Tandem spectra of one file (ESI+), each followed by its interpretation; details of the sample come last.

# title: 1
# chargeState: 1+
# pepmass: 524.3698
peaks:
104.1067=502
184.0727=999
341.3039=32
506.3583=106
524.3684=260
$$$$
Level 3: LPC 18:0 | C26H54NO7P | [M+H]+. It comes off at 1585 s.
Fragment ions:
524.3684: precursor
506.3583: C26H53NO6P+ (loss of H2O)
184.0727: C5H15NO4P+
104.1067: C5H14NO+

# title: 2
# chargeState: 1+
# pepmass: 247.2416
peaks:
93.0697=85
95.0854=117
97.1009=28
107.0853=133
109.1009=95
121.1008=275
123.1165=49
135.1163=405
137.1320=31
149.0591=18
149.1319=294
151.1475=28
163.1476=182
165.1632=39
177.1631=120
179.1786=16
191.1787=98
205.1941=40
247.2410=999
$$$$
Ion formula C18H31+; adduct and structure open. Confidence 1.00. It comes off at 1590 s.
Fragment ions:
247.2410: precursor
205.1941: C15H25+ (loss of C3H6)
191.1787: C14H23+ (loss of C4H8)
179.1786: C13H23+ (loss of C5H8)
177.1631: C13H21+ (loss of C5H10)
165.1632: C12H21+ (loss of C6H10)
163.1476: C12H19+ (loss of C6H12)
151.1475: C11H19+ (loss of C7H12)
149.1319: C11H17+ (loss of C7H14)
137.1320: C10H17+
135.1163: C10H15+
123.1165: C9H15+
121.1008: C9H13+
109.1009: C8H13+
107.0853: C8H11+
97.1009: C7H13+
95.0854: C7H11+
93.0697: C7H9+

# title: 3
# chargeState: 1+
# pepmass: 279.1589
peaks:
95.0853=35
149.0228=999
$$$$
[M+H]+ of Dibutyl phthalate (C16H22O4); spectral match. CCCCOC(=O)c1ccccc1C(=O)OCCCC Regioisomers cannot be ruled out by MS2. Class: Benzene and substituted derivatives. It comes off at 1594 s.
Fragment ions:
149.0228: C8H5O3+
95.0853: C7H11+

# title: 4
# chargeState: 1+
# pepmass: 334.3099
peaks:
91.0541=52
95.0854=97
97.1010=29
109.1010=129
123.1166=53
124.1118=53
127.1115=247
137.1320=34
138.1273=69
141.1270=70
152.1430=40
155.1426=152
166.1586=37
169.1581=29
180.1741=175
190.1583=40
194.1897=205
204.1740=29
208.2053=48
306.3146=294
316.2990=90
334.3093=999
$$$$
Ion formula C22H40NO+; adduct and structure open. Confidence 0.99. It comes off at 1609 s.
Fragment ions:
334.3093: precursor
316.2990: C22H38N+ (loss of H2O)
306.3146: C21H40N+ (loss of CO)
208.2053: C14H26N+
204.1740: C14H22N+
194.1897: C13H24N+
190.1583: C13H20N+
180.1741: C12H22N+
169.1581: C11H21O+
166.1586: C11H20N+
155.1426: C10H19O+
152.1430: C10H18N+
141.1270: C9H17O+
138.1273: C9H16N+
137.1320: C10H17+
127.1115: C8H15O+
124.1118: C8H14N+
123.1166: C9H15+
109.1010: C8H13+
97.1010: C7H13+
95.0854: C7H11+
91.0541: C7H7+

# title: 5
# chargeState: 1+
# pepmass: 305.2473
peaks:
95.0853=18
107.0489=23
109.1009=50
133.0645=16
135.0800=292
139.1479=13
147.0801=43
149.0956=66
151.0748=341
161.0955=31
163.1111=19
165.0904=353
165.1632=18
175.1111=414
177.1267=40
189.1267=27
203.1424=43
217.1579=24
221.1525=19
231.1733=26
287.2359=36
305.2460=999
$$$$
Ion formula C20H33O2+; adduct and structure open. Confidence 1.00. It comes off at 1636 s.
Fragment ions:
305.2460: precursor
287.2359: C20H31O+ (loss of H2O)
231.1733: C16H23O+ (loss of C4H10O)
221.1525: C14H21O2+ (loss of C6H12)
217.1579: C15H21O+ (loss of C5H12O)
203.1424: C14H19O+
189.1267: C13H17O+
177.1267: C12H17O+
175.1111: C12H15O+
165.1632: C12H21+
165.0904: C10H13O2+
163.1111: C11H15O+
161.0955: C11H13O+
151.0748: C9H11O2+
149.0956: C10H13O+
147.0801: C10H11O+
135.0800: C9H11O+
109.1009: C8H13+
107.0489: C7H7O+
95.0853: C7H11+

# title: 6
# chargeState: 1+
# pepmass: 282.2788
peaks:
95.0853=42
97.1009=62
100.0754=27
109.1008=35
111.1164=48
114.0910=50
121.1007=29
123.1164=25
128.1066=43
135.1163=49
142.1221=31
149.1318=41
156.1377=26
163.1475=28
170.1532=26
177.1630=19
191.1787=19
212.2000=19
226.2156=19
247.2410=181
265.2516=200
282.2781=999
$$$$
Lipid FA 18:1 amide (C18H35NO, [M+H]+), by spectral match. (fatty acid amide). It comes off at 1689 s.
Fragment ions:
282.2781: precursor
265.2516: C18H33O+ (loss of NH3)
247.2410: C18H31+ (loss of H2O + NH3)
226.2156: C14H28NO+ (loss of C4H8)
212.2000: C13H26NO+ (loss of C5H10)
170.1532: C10H20NO+
156.1377: C9H18NO+
149.1318: C11H17+
142.1221: C8H16NO+
135.1163: C10H15+
128.1066: C7H14NO+
123.1164: C9H15+
121.1007: C9H13+
114.0910: C6H12NO+
111.1164: C8H15+
109.1008: C8H13+
100.0754: C5H10NO+
97.1009: C7H13+
95.0853: C7H11+

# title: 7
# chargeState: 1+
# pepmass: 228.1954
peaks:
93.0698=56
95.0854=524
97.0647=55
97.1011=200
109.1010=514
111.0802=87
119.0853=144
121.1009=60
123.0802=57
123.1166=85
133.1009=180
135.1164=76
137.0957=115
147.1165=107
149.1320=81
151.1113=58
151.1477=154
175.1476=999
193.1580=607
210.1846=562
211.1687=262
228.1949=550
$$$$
Ion formula C13H26NO2+; adduct and structure open. Class: Fatty Acyls. Confidence 1.00. It comes off at 1698 s.
Fragment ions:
228.1949: precursor
211.1687: C13H23O2+ (loss of NH3)
210.1846: C13H24NO+ (loss of H2O)
193.1580: C13H21O+ (loss of H2O + NH3)
175.1476: C13H19+ (loss of 2 H2O + NH3)
151.1477: C11H19+ (loss of C2H7NO2)
151.1113: C10H15O+ (loss of C3H11NO)
149.1320: C11H17+ (loss of C2H9NO2)
147.1165: C11H15+ (loss of C2H11NO2)
135.1164: C10H15+ (loss of C3H11NO2)
133.1009: C10H13+ (loss of C3H13NO2)
123.1166: C9H15+
123.0802: C8H11O+
121.1009: C9H13+
119.0853: C9H11+
111.0802: C7H11O+
109.1010: C8H13+
97.1011: C7H13+
97.0647: C6H9O+
95.0854: C7H11+
93.0698: C7H9+

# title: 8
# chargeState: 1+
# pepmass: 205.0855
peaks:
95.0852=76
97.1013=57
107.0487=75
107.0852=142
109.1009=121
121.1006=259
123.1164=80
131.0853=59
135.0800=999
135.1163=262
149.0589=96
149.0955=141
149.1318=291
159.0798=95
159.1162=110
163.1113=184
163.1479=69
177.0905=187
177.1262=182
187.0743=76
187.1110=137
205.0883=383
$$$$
Ion formula C12H13O3+; adduct and structure open. Confidence 0.94. It comes off at 1713 s.
Fragment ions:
187.0743: C12H11O2+ (loss of H2O)
177.0905: C11H13O2+ (loss of CO)
159.0798: C11H11O+ (loss of CH2O2)
149.0955: C10H13O+ (loss of C2O2)
149.0589: C9H9O2+ (loss of C3H4O)
135.0800: C9H11O+ (loss of C3H2O2)
131.0853: C10H11+ (loss of C2H2O3)
121.1006: C9H13+ (loss of C3O3)
107.0852: C8H11+ (loss of C4H2O3)
107.0487: C7H7O+ (loss of C5H6O2)

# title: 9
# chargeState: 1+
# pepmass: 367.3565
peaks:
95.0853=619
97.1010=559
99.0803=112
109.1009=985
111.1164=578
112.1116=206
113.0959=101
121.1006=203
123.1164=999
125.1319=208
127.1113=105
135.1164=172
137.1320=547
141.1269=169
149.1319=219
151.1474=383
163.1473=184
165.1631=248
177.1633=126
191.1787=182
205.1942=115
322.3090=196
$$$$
Likely formula C24H46O2 ([M+H]+, ion C24H47O2+). Confidence 0.96. It comes off at 1762 s.
Fragment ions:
191.1787: C14H23+
177.1633: C13H21+
165.1631: C12H21+
163.1473: C12H19+
151.1474: C11H19+
149.1319: C11H17+
141.1269: C9H17O+
137.1320: C10H17+
135.1164: C10H15+
127.1113: C8H15O+
125.1319: C9H17+
123.1164: C9H15+
121.1006: C9H13+
113.0959: C7H13O+
111.1164: C8H15+
109.1009: C8H13+
99.0803: C6H11O+
97.1010: C7H13+
95.0853: C7H11+

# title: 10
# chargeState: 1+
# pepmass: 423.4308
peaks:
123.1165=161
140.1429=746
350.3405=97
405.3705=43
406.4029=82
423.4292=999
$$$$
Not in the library, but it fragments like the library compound (CCCCCCCCCCCCCCCCCC(=O)NCCCCCN) offset by +54.0470 = +C4H6. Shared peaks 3, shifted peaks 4. So [M+H]+ of C27H54N2O. The formula is firmer than the structure. It comes off at 1789 s.
Fragment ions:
423.4292: precursor
406.4029: C27H52NO+ (loss of NH3)
140.1429: C9H18N+
123.1165: C9H15+

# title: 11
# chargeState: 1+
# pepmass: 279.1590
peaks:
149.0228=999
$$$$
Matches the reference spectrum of Dibutyl phthalate. Formula C16H22O4, ion [M+H]+, structure CCCCOC(=O)c1ccccc1C(=O)OCCCC. A positional isomer or stereoisomer could give the same spectrum. It comes off at 1791 s.
Fragment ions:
149.0228: C8H5O3+

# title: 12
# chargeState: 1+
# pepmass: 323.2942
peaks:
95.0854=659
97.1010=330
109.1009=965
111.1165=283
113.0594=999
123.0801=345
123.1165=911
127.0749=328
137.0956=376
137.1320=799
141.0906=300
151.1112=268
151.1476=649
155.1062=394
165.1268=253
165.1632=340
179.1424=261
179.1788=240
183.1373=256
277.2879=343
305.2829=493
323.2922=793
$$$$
Likely formula C21H38O2 ([M+H]+, ion C21H39O2+). Confidence 0.81. It comes off at 1808 s.
Fragment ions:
323.2922: precursor
305.2829: C21H37O+ (loss of H2O)
277.2879: C20H37+ (loss of CH2O2)
183.1373: C11H19O2+
179.1788: C13H23+
179.1424: C12H19O+
165.1632: C12H21+
165.1268: C11H17O+
155.1062: C9H15O2+
151.1476: C11H19+
151.1112: C10H15O+
141.0906: C8H13O2+
137.1320: C10H17+
137.0956: C9H13O+
127.0749: C7H11O2+
123.1165: C9H15+
123.0801: C8H11O+
113.0594: C6H9O2+
111.1165: C8H15+
109.1009: C8H13+
97.1010: C7H13+
95.0854: C7H11+

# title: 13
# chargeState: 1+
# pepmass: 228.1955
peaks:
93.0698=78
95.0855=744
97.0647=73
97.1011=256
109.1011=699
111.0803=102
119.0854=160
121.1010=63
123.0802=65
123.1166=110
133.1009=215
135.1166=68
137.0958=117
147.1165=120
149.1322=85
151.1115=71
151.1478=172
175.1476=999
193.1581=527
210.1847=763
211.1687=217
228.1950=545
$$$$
Ion formula C13H26NO2+; adduct and structure open. Class: Fatty Acyls. Confidence 1.00. It comes off at 1813 s.
Fragment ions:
228.1950: precursor
211.1687: C13H23O2+ (loss of NH3)
210.1847: C13H24NO+ (loss of H2O)
193.1581: C13H21O+ (loss of H2O + NH3)
175.1476: C13H19+ (loss of 2 H2O + NH3)
151.1478: C11H19+ (loss of C2H7NO2)
151.1115: C10H15O+ (loss of C3H11NO)
149.1322: C11H17+ (loss of C2H9NO2)
147.1165: C11H15+ (loss of C2H11NO2)
135.1166: C10H15+ (loss of C3H11NO2)
133.1009: C10H13+ (loss of C3H13NO2)
123.1166: C9H15+
123.0802: C8H11O+
121.1010: C9H13+
119.0854: C9H11+
111.0803: C7H11O+
109.1011: C8H13+
97.1011: C7H13+
97.0647: C6H9O+
95.0855: C7H11+
93.0698: C7H9+

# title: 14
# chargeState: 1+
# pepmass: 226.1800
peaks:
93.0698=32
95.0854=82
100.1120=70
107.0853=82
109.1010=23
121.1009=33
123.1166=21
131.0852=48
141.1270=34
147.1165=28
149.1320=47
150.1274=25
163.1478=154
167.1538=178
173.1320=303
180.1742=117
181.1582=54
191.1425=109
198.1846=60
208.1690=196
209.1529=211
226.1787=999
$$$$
Ion formula C13H24NO2+; adduct and structure open. Confidence 1.00. It comes off at 1817 s.
Fragment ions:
226.1787: precursor
209.1529: C13H21O2+ (loss of NH3)
208.1690: C13H22NO+ (loss of H2O)
198.1846: C12H24NO+ (loss of CO)
191.1425: C13H19O+ (loss of H2O + NH3)
181.1582: C12H21O+ (loss of CH3NO)
180.1742: C12H22N+ (loss of CH2O2)
173.1320: C13H17+ (loss of 2 H2O + NH3)
163.1478: C12H19+ (loss of CH5NO2)
150.1274: C10H16N+ (loss of C3H8O2)
149.1320: C11H17+ (loss of C2H7NO2)
147.1165: C11H15+ (loss of C2H9NO2)
141.1270: C9H17O+ (loss of C4H7NO)
131.0852: C10H11+ (loss of C3H13NO2)
123.1166: C9H15+
121.1009: C9H13+
109.1010: C8H13+
107.0853: C8H11+
100.1120: C6H14N+
95.0854: C7H11+
93.0698: C7H9+

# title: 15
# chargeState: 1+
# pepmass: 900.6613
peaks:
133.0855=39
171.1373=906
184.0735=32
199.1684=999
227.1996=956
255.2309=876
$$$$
Likely formula C46H90O15 ([M+NH4]+, ion C46H94NO15+). Class: Glycerolipids. Confidence 0.95. It comes off at 1823 s.
Ranked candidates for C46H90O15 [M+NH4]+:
CCCCCCCCCCCC(=O)OCCOCCOCCOCCOCCOCCOCCOCCOCCOCCOCCOCCOC(=O)CCCCCCCCC 48%
CCCCCCCCCCCCCC(=O)OCCOCCOCCOCCOCCOCCOCCOCCOCCOCCOCCOCCOC(=O)CCCCCCC (in silico) 8%
not listed 44%
Fragment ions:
255.2309: C16H31O2+
227.1996: C14H27O2+
199.1684: C12H23O2+
171.1373: C10H19O2+

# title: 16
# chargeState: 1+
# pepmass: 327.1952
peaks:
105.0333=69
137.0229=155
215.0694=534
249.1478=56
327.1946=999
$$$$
Octabenzone, CCCCCCCCOc1ccc(C(=O)c2ccccc2)c(O)c1 or a close isomer (C21H26O3, [M+H]+). Class: Benzene and substituted derivatives. Confidence 0.95. It comes off at 1853 s.
Ranked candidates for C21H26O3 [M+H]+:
Octabenzone, CCCCCCCCOc1ccc(C(=O)c2ccccc2)c(O)c1 47%
not listed 53%
Fragment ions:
327.1946: precursor
249.1478: C15H21O3+ (loss of C6H6)
215.0694: C13H11O3+
137.0229: C7H5O3+
105.0333: C7H5O+

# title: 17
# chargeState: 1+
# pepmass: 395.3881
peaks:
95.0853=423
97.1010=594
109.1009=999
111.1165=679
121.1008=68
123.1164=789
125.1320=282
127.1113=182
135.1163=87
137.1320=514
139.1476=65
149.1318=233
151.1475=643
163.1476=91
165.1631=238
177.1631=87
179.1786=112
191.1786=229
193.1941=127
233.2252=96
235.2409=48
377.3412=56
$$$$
Likely formula C26H50O2 ([M+H]+, ion C26H51O2+). Confidence 0.80. It comes off at 1877 s.
Fragment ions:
235.2409: C17H31+
193.1941: C14H25+
191.1786: C14H23+
179.1786: C13H23+
177.1631: C13H21+
165.1631: C12H21+
163.1476: C12H19+
151.1475: C11H19+
149.1318: C11H17+
139.1476: C10H19+
137.1320: C10H17+
135.1163: C10H15+
127.1113: C8H15O+
125.1320: C9H17+
123.1164: C9H15+
121.1008: C9H13+
111.1165: C8H15+
109.1009: C8H13+
97.1010: C7H13+
95.0853: C7H11+

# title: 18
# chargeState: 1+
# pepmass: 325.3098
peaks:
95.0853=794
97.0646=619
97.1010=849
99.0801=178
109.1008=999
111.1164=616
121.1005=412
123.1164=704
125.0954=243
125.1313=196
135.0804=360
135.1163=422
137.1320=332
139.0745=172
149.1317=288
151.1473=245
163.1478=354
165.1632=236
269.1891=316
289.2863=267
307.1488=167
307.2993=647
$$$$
Likely formula C21H40O2 ([M+H]+, ion C21H41O2+). Confidence 0.88. It comes off at 1920 s.
Fragment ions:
307.2993: C21H39O+ (loss of H2O)
289.2863: C21H37+ (loss of 2 H2O)
165.1632: C12H21+
163.1478: C12H19+
151.1473: C11H19+
149.1317: C11H17+
137.1320: C10H17+
135.1163: C10H15+
125.1313: C9H17+
125.0954: C8H13O+
123.1164: C9H15+
121.1005: C9H13+
111.1164: C8H15+
109.1008: C8H13+
99.0801: C6H11O+
97.1010: C7H13+
97.0646: C6H9O+
95.0853: C7H11+

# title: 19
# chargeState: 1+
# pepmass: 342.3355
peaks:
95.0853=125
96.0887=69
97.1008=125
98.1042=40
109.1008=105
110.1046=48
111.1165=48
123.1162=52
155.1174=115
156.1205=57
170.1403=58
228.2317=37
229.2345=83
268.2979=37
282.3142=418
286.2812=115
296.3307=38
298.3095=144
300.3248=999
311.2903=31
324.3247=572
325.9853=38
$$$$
Likely formula C21H43NO2 ([M+H]+, ion C21H44NO2+). Confidence 0.94. It comes off at 1924 s.
Fragment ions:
324.3247: C21H42NO+ (loss of H2O)
300.3248: C19H42NO+ (loss of C2H2O)
298.3095: C19H40NO+ (loss of C2H4O)
282.3142: C19H40N+ (loss of C2H4O2)
123.1162: C9H15+
111.1165: C8H15+
109.1008: C8H13+
97.1008: C7H13+
95.0853: C7H11+

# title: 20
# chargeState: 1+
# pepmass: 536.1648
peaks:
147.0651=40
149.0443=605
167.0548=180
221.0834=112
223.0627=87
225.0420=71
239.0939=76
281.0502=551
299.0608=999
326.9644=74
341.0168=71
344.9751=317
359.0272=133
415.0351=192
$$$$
Not annotated. It comes off at 1958 s.

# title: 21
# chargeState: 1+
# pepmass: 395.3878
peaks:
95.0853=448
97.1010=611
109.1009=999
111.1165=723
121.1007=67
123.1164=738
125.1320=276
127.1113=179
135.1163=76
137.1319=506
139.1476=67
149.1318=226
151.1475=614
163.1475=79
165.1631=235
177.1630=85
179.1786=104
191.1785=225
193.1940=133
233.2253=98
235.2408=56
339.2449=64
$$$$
Likely formula C26H50O2 ([M+H]+, ion C26H51O2+). Confidence 0.81. It comes off at 1972 s.
Fragment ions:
235.2408: C17H31+
193.1940: C14H25+
191.1785: C14H23+
179.1786: C13H23+
177.1630: C13H21+
165.1631: C12H21+
163.1475: C12H19+
151.1475: C11H19+
149.1318: C11H17+
139.1476: C10H19+
137.1319: C10H17+
135.1163: C10H15+
127.1113: C8H15O+
125.1320: C9H17+
123.1164: C9H15+
121.1007: C9H13+
111.1165: C8H15+
109.1009: C8H13+
97.1010: C7H13+
95.0853: C7H11+

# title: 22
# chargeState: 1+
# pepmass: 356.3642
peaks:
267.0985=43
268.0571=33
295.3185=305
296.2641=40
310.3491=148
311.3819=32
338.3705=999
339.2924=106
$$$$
No annotation. It comes off at 1976 s.

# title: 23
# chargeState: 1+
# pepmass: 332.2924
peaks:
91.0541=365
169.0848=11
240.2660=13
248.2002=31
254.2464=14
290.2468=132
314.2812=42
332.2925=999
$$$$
Likely formula C22H37NO ([M+H]+, ion C22H38NO+). Confidence 0.78. It comes off at 2034 s.
Fragment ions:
332.2925: precursor
314.2812: C22H36N+ (loss of H2O)
290.2468: C19H32NO+ (loss of C3H6)
248.2002: C16H26NO+ (loss of C6H12)
91.0541: C7H7+

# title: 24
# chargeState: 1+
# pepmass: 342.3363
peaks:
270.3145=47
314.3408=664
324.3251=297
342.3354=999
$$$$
Likely formula C21H43NO2 ([M+H]+, ion C21H44NO2+). Confidence 0.89. It comes off at 2072 s.
Fragment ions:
342.3354: precursor
324.3251: C21H42NO+ (loss of H2O)
314.3408: C20H44NO+ (loss of CO)
270.3145: C18H40N+ (loss of C3H4O2)

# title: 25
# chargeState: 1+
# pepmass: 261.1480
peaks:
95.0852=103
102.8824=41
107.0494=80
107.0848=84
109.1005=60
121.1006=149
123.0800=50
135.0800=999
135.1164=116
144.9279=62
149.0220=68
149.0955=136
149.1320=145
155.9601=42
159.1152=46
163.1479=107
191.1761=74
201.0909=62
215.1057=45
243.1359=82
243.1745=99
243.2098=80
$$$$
Ion formula C16H21O3+; adduct and structure open. Confidence 0.99. It comes off at 2087 s.
Fragment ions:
243.1359: C16H19O2+ (loss of H2O)
215.1057: C14H15O2+ (loss of C2H6O)
201.0909: C13H13O2+ (loss of C3H8O)
163.1479: C12H19+ (loss of C4H2O3)
159.1152: C12H15+
149.1320: C11H17+
149.0955: C10H13O+
149.0220: C8H5O3+
135.1164: C10H15+
135.0800: C9H11O+
123.0800: C8H11O+
121.1006: C9H13+
109.1005: C8H13+
107.0848: C8H11+
107.0494: C7H7O+
95.0852: C7H11+

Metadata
Sample origin: Homo sapiens
Acquired on: LTQ Orbitrap Velos
Sample: treatment: mock infection (control); method: lipidomics LC-MS/MS, HSST3 column, positive mode; material: primary lung fibroblasts; time: 0 h
Study: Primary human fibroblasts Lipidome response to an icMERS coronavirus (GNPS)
